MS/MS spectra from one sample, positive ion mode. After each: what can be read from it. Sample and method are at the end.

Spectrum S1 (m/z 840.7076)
840.703 100 precursor
823.681 14 C53H91O6+
547.471 12 C35H63O4+
545.455 11 C35H61O4+
543.439 10 C35H59O4+
595.469 9 C39H63O4+
519.437 8 C33H59O4+
599.500 6 C39H67O4+
569.453 4 C37H61O4+
597.485 4 C39H65O4+
623.503 2 C41H67O4+
573.486 2 C37H65O4+
571.474 2 C37H63O4+
805.667 2 C53H89O5+
541.426 1 C35H57O4+
337.275 1
601.520 1 C39H69O4+
259.203 1
Result: [M+NH4]+ of TG 50:6, C53H90O6 (rule-based lipid annotation). Observed at 577 s.

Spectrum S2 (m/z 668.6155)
633.584 100 C41H77O4+
339.287 27 C21H39O3+
369.335 11 C23H45O3+
651.606 9
650.594 6
311.257 4 C19H35O3+
397.366 4
313.267 4
397.382 3
650.627 3
411.387 2
650.365 2
Result: diacylglycerol; DG 38:1; C41H78O5; [M+NH4]+. Observed at 538 s.

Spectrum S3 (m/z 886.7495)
886.747 100 precursor
589.480 30 C37H65O5+
869.721 10 C55H97O7+
587.467 10 C37H63O5+
599.504 10 C39H67O4+
601.516 8 C39H69O4+
573.486 7 C37H65O4+
591.494 7 C37H67O5+
615.496 5 C39H67O5+
613.485 5 C39H65O5+
851.703 3
575.502 1 C37H67O4+
549.482 1
617.521 1
569.441 1
826.639 1
804.532 1
571.480 1
Result: Ion formula probably C55H100NO7+. Observed at 547 s.

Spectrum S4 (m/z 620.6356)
620.632 100 precursor
602.623 20 C41H80NO+
266.283 12 C18H36N+
354.374 5 C23H48NO+
284.294 3 C18H38NO+
603.573 1
525.218 1
585.314 1
254.284 1
602.679 1
Result: The ion is C41H82NO2+. Class: Sphingolipids. Confidence 1.00. Observed at 533 s.

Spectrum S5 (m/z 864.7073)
591.495 100 C37H67O5+
565.482 95 C35H65O5+
577.515 82 C37H69O4+
847.729 21
519.436 14
551.501 11 C35H67O4+
847.673 10
543.439 9 C35H59O4+
597.489 8 C39H65O4+
549.485 7 C35H65O4+
545.454 6 C35H61O4+
623.503 6 C41H67O4+
599.503 5 C39H67O4+
593.509 4
563.462 4
806.650 4
567.438 4
625.521 3
Result: Ion formula probably C55H94NO6+. Observed at 577 s.

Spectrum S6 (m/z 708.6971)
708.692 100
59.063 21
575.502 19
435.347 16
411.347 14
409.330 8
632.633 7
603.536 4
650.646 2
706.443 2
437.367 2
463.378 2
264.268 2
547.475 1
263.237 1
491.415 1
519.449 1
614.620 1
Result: Unassigned. Observed at 536 s.

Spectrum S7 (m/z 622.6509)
622.645 100 precursor
604.636 18 C41H82NO+
268.299 14 C18H38N+
605.607 5
354.367 3
286.311 3 C18H40NO+
368.361 1
354.390 1
587.603 1
605.381 1
338.334 1
620.621 1
620.739 1
Result: Likely formula C41H83NO2 ([M+H]+, ion C41H84NO2+). Class: Fatty Acyls. Confidence 0.96. Observed at 551 s.
Chance of each structure for C41H83NO2 [M+H]+: CCCCCCCCCCCCCCCCCCCCCCC(=O)NC(C)C(O)CCCCCCCCCCCCCCC (in silico) (0.19) | something else (0.81)

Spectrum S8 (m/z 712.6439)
712.646 100 precursor
439.378 71 C27H51O4+
495.442 29 C31H59O4+
551.504 26 C35H67O4+
467.410 25 C29H55O4+
523.471 22 C33H63O4+
411.347 5 C25H47O4+
Result: Lipid: TG 40:0 (C43H82O6, [M+NH4]+). Observed at 571 s.

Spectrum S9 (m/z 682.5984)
682.602 100 precursor
409.332 29 C25H45O4+
577.521 25 C37H69O4+
383.317 20 C23H43O4+
385.347 9
523.471 7 C33H63O4+
665.458 7
664.661 6
672.631 3
437.362 3 C27H49O4+
411.349 2 C25H47O4+
367.335 2 C27H43+
549.498 2
609.404 1
549.476 1
465.397 1
608.390 1
467.397 1
Result: Level 3: TG 38:1 | C41H76O6 | [M+NH4]+. Observed at 536 s.

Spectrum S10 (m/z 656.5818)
656.582 100 precursor
383.315 42 C23H43O4+
439.375 21 C27H51O4+
523.471 19 C33H63O4+
411.346 19 C25H47O4+
495.439 14 C31H59O4+
467.409 7 C29H55O4+
551.499 6
621.580 3
591.376 2
355.285 1
639.438 1
239.232 1
183.174 1
309.040 1
Result: Level 3: TG 36:0 | C39H74O6 | [M+NH4]+. Observed at 526 s.

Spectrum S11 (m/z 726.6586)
726.660 100 precursor
481.428 22 C30H57O4+
509.456 21 C32H61O4+
453.392 21 C28H53O4+
467.410 19 C29H55O4+
537.490 12 C34H65O4+
495.441 7 C31H59O4+
439.375 5 C27H51O4+
523.465 3
565.525 2
425.362 1 C26H49O4+
551.521 1
211.209 1
551.493 1
708.648 1
543.515 1
183.178 1
666.478 1
Result: triacylglycerol; TG 41:0; C44H84O6; [M+NH4]+. Observed at 576 s.

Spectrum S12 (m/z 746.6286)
746.627 100 precursor
523.471 46 C33H63O4+
473.360 15 C30H49O4+
501.395 10 C32H53O4+
680.615 6 C42H82NO5+
686.625 5
88.113 3
184.073 3
161.133 2 C12H17+
640.623 2
680.650 1
605.550 1
702.603 1
Result: Ion formula probably C46H84NO6+. Observed at 557 s.

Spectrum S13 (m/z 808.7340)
577.517 100 C37H69O4+
549.486 16 C35H65O4+
523.473 13 C33H63O4+
749.506 9
551.505 9 C35H67O4+
791.674 7
184.072 7
88.113 6
605.546 4 C39H73O4+
625.521 4
535.436 4
521.448 2
579.515 2
Result: Likely formula C50H94O6 ([M+NH4]+, ion C50H98NO6+). Class: Glycerolipids. Confidence 0.94. Observed at 574 s.

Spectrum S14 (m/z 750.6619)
750.664 100 precursor
549.486 15 C35H65O4+
477.392 9 C30H53O4+
88.113 8
453.391 7 C28H53O4+
575.502 6 C37H67O4+
479.410 5 C30H55O4+
493.424 5 C31H57O4+
451.376 4 C28H51O4+
507.438 4 C32H59O4+
505.426 4 C32H57O4+
521.462 3
491.406 3 C31H55O4+
563.505 2 C36H67O4+
535.475 2 C34H63O4+
465.397 2
561.474 1
589.524 1
Result: The ion is C46H88NO6+. Class: Glycerolipids. Confidence 0.97. Observed at 569 s.

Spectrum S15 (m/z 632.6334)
632.633 100 precursor
264.268 45 C18H34N+
614.623 15 C42H80NO+
282.278 9 C18H36NO+
252.268 5 C17H34N+
602.622 4 C41H80NO+
368.386 2 C24H50NO+
630.618 1
Result: The ion is C42H82NO2+. Class: Sphingolipids. Confidence 1.00. Observed at 535 s.

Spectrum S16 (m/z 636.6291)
618.618 100 C41H80NO2+
264.268 31 C18H34N+
636.630 28 precursor
250.252 13 C17H32N+
600.605 12 C41H78NO+
282.277 5 C18H36NO+
588.609 3
252.268 3
Result: Lipid: Cer 41:1;O2 (C41H81NO3, [M+H]+). Observed at 526 s.

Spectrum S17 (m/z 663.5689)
369.352 100 C27H45+
663.569 88 precursor
607.390 33
295.227 29 C18H31O3+
551.333 26
495.264 19
277.218 11 C18H29O2+
439.204 9
161.132 3
Result: Likely formula C45H74O3 ([M+H]+, ion C45H75O3+). Class: Steroids and steroid derivatives. Confidence 0.97. Observed at 569 s.

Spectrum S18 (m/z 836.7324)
836.724 100 precursor
563.464 20 C35H63O5+
549.486 16 C35H65O4+
537.453 15 C33H61O5+
591.499 10 C37H67O5+
819.704 8
565.484 8 C35H65O5+
577.518 5 C37H69O4+
523.473 4 C33H63O4+
551.500 3 C35H67O4+
184.073 2
597.492 2
777.586 2
517.416 1
653.592 1
515.419 1
515.401 1
599.506 1
Result: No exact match. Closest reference: TG 47:1 ([M+NH4]+ 808.7389), shifted by +27.9949 (+CO). Formula C51H94O7, [M+NH4]+. The formula is firmer than the structure. Observed at 557 s.

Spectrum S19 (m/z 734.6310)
734.626 100 precursor
437.361 13 C27H49O4+
601.518 10 C39H69O4+
435.345 10 C27H47O4+
439.376 8 C27H51O4+
517.425 6 C33H57O4+
573.486 5 C37H65O4+
717.600 5 C45H81O6+
489.389 4
461.361 3 C29H49O4+
463.375 3 C29H51O4+
545.456 3 C35H61O4+
547.469 3 C35H63O4+
184.072 2
575.498 1
699.590 1 C45H79O5+
519.441 1 C33H59O4+
491.409 1 C31H55O4+
Result: triacylglycerol; TG 42:3; C45H80O6; [M+NH4]+. Observed at 542 s.

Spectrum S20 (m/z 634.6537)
634.649 100 precursor
616.638 20 C42H82NO+
266.283 19 C18H36N+
368.387 7 C24H50NO+
284.298 3
491.295 1
632.649 1
617.417 1
266.184 1
265.178 1
617.636 1
Result: The ion is C42H84NO2+. Confidence 1.00. Observed at 546 s.
Chance of each structure for C42H83NO2 [M+H]+: N-[(E,2S,3R)-3-hydroxyoctadec-4-en-2-yl]tetracosanamide, CCCCCCCCCCCCCC=CC(O)C(C)NC(=O)CCCCCCCCCCCCCCCCCCCCCCC (0.30) | something else (0.70)

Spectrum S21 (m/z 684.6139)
684.614 100 precursor
411.347 62 C25H47O4+
551.505 33 C35H67O4+
439.378 14 C27H51O4+
467.409 12 C29H55O4+
523.473 10 C33H63O4+
383.316 6 C23H43O4+
495.443 5 C31H59O4+
Result: triacylglycerol; TG 38:0; C41H78O6; [M+NH4]+. Observed at 551 s.

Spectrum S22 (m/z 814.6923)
814.691 100 precursor
519.440 11 C33H59O4+
797.667 10 C51H89O6+
517.424 9 C33H57O4+
521.456 7 C33H61O4+
597.489 7 C39H65O4+
599.500 6 C39H67O4+
543.440 3 C35H59O4+
569.456 3 C37H61O4+
573.486 3 C37H65O4+
571.471 2 C37H63O4+
515.410 2 C33H55O4+
493.425 2 C31H57O4+
184.072 2
541.424 2 C35H57O4+
575.502 2 C37H67O4+
547.472 1 C35H63O4+
545.455 1 C35H61O4+
Result: triacylglycerol; TG 48:5; C51H88O6; [M+NH4]+. Observed at 572 s.

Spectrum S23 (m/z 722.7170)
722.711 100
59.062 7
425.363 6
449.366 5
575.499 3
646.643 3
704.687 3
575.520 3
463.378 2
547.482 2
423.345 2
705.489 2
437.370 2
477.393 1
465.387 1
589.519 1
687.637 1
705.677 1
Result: Not annotated. Observed at 546 s.

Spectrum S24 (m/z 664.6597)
646.650 100 C43H84NO2+
278.284 33 C19H36N+
664.662 31 precursor
628.637 12 C43H82NO+
296.295 6 C19H38NO+
266.283 4
264.268 3
616.642 2
Result: Likely formula C43H85NO3 ([M+H]+, ion C43H86NO3+). Class: Sphingolipids. Confidence 0.99. Observed at 543 s.

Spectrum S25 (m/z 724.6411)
724.648 100 precursor
706.703 11
451.375 10 C28H51O4+
523.471 7 C33H63O4+
425.360 6 C26H49O4+
467.406 4 C29H55O4+
479.408 4 C30H55O4+
664.457 4
577.520 3 C37H69O4+
465.392 3 C29H53O4+
537.487 3 C34H65O4+
591.527 2
437.365 2 C27H49O4+
689.636 2
495.443 2 C31H59O4+
453.391 2 C28H53O4+
688.700 1
563.504 1 C36H67O4+
Result: Lipid: TG 41:1 (C44H82O6, [M+NH4]+). Observed at 566 s.

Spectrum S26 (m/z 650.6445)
632.633 100 C42H82NO2+
264.268 44 C18H34N+
650.644 26 precursor
614.623 26 C42H80NO+
282.279 14 C18H36NO+
252.268 9 C17H34N+
602.625 7 C41H80NO+
368.388 4
630.620 2
Result: ceramide; Cer 18:1;O2/24:0; C42H83NO3; [M+H]+. Double-bond positions are not determined. Observed at 536 s.

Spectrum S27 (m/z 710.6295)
710.630 100 precursor
437.362 27 C27H49O4+
411.346 26 C25H47O4+
493.424 20 C31H57O4+
549.486 20 C35H65O4+
521.456 19 C33H61O4+
577.517 15 C37H69O4+
465.390 14 C29H53O4+
439.379 13 C27H51O4+
467.409 5 C29H55O4+
495.443 1 C31H59O4+
265.252 1
693.600 1
708.367 1
523.456 1
Result: [M+NH4]+ of TG 40:1, C43H80O6 (rule-based lipid annotation). Observed at 551 s.

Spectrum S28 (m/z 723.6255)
632.633 100 C42H82NO2+
723.623 49 precursor
663.452 44
650.644 38
706.508 32
74.097 17 C4H12N+
264.270 13 C18H34N+
614.620 12 C42H80NO+
608.556 7
551.340 6
59.063 6
495.271 5
721.392 5
607.390 4
282.286 4
88.112 4
607.425 3
706.696 3
Result: The ion is C43H83N2O6+. This ion alone may not settle the call. Confidence 0.94. Observed at 536 s.

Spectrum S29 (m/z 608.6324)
608.635 100 precursor
590.619 28 C40H80NO+
268.299 19 C18H38N+
340.359 6 C22H46NO+
286.311 4 C18H40NO+
591.596 2
606.692 1
254.287 1
591.688 1
Result: Likely formula C40H81NO2 ([M+H]+, ion C40H82NO2+). Class: Fatty Acyls. Confidence 1.00. Observed at 538 s.
Chance of each structure for C40H81NO2 [M+H]+: N-[(2S,3R)-3-hydroxyoctadecan-2-yl]docosanamide, CCCCCCCCCCCCCCCCCCCCCC(=O)NC(C)C(O)CCCCCCCCCCCCCCC (0.30) | CCCCCCCCCCCCCCCCCCCCCC(=O)NC(CO)CCCCCCCCCCCCCCCC (in silico) (0.05) | something else (0.65)

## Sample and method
Method: positive mode QTOF
Run type: pooled QC
Dataset: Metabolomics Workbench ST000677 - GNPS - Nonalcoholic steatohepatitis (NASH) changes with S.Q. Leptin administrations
Tags: Metabolomics Workbench, ST000677, MS analysis
Accession: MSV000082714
